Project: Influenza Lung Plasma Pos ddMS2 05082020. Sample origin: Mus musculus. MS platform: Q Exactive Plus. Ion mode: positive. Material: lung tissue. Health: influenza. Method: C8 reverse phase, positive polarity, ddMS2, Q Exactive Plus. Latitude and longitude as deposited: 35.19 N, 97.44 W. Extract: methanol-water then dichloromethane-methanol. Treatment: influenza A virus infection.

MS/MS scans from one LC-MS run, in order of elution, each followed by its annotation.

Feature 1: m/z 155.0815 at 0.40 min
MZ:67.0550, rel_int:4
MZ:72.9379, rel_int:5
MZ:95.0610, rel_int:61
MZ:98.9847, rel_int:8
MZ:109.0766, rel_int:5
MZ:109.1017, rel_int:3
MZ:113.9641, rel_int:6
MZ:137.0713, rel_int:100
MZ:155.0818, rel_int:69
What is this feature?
Likely formula C7H10N2O2 ([M+H]+, ion C7H11N2O2+).
Fragment ions: m/z 155.0818 C7H11N2O2+ precursor; m/z 137.0713 C7H9N2O+ (loss of H2O); m/z 109.0766 C6H9N2+ (loss of CH2O2); m/z 95.0610 C5H7N2+ (loss of C2H4O2)

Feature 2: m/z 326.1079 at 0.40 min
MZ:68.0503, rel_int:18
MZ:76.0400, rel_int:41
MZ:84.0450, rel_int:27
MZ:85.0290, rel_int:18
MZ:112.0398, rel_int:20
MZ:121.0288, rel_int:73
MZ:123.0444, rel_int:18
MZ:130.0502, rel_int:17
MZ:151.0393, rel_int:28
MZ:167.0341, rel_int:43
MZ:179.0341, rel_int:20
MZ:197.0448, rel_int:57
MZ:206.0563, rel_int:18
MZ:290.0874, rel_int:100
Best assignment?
[M+H]+ of N-Glycolylneuraminic acid (C11H19NO10); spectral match. O=C(CO)NC1C(O)CC(O)(C(=O)O)OC1C(O)C(O)CO.
Fragment ions: m/z 290.0874 C11H16NO8+ (loss of 2 H2O); m/z 197.0448 C9H9O5+; m/z 179.0341 C9H7O4+; m/z 167.0341 C8H7O4+; m/z 151.0393 C8H7O3+; m/z 123.0444 C7H7O2+; m/z 121.0288 C7H5O2+; m/z 112.0398 C5H6NO2+; m/z 84.0450 C4H6NO+; m/z 76.0400 C2H6NO2+; m/z 68.0503 C4H6N+

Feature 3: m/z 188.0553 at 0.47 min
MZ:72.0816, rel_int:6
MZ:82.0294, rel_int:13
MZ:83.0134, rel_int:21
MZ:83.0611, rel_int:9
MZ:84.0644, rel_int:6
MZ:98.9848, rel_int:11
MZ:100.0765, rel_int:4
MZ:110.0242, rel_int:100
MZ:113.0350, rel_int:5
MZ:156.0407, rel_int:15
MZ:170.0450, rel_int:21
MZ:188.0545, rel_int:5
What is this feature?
Composition C7H10NO5+; not identified further.
Fragment ions: m/z 188.0545 C7H10NO5+ precursor; m/z 170.0450 C7H8NO4+ (loss of H2O); m/z 110.0242 C5H4NO2+ (loss of C2H6O3); m/z 83.0134 C4H3O2+; m/z 82.0294 C4H4NO+; m/z 72.0816 C4H10N+
Structure candidates for C7H9NO5 [M+H]+, most likely first: 2-[(4-methoxy-4-oxobut-2-enoyl)amino]acetic acid, COC(=O)C=CC(=O)NCC(=O)O (in silico), p=0.10; none of these, p=0.90

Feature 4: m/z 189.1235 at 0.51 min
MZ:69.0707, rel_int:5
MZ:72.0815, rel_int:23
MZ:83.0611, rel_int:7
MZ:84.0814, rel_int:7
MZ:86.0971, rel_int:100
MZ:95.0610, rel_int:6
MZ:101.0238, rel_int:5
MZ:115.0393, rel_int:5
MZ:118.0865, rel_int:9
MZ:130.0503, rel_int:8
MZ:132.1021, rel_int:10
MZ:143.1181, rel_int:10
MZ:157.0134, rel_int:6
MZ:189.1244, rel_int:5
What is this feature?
Likely formula C8H16N2O3 ([M+H]+, ion C8H17N2O3+). Likely class: Carboxylic acids and derivatives.
Fragment ions: m/z 189.1244 C8H17N2O3+ precursor; m/z 143.1181 C7H15N2O+ (loss of CH2O2); m/z 132.1021 C6H14NO2+ (loss of C2H3NO); m/z 130.0503 C5H8NO3+ (loss of C3H9N); m/z 118.0865 C5H12NO2+ (loss of C3H5NO); m/z 115.0393 C5H7O3+ (loss of C3H10N2); m/z 101.0238 C4H5O3+ (loss of C4H12N2); m/z 95.0610 C5H7N2+ (loss of C3H10O3); m/z 86.0971 C5H12N+; m/z 84.0814 C5H10N+; m/z 83.0611 C4H7N2+; m/z 72.0815 C4H10N+; m/z 69.0707 C5H9+
Structure candidates for C8H16N2O3 [M+H]+, most likely first: Gly-Ile, CCC(C)C(NC(=O)CN)C(=O)O, p=0.14; Gly-Leu, CC(C)CC(NC(=O)CN)C(=O)O, p=0.07; none of these, p=0.79

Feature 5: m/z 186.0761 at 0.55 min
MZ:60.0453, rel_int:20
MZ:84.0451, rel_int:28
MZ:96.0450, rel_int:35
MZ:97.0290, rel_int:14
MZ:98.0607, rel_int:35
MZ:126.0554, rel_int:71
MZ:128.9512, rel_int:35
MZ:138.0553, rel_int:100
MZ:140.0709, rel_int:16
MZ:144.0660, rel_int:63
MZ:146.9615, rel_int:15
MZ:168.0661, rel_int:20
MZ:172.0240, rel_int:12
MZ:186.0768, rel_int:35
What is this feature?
Composition C8H12NO4+; not identified further.
Fragment ions: m/z 186.0768 C8H12NO4+ precursor; m/z 168.0661 C8H10NO3+ (loss of H2O); m/z 144.0660 C6H10NO3+ (loss of C2H2O); m/z 140.0709 C7H10NO2+ (loss of CH2O2); m/z 138.0553 C7H8NO2+ (loss of CH4O2); m/z 126.0554 C6H8NO2+ (loss of C2H4O2); m/z 98.0607 C5H8NO+ (loss of C3H4O3); m/z 97.0290 C5H5O2+ (loss of C3H7NO2); m/z 96.0450 C5H6NO+ (loss of C3H6O3); m/z 84.0451 C4H6NO+; m/z 60.0453 C2H6NO+
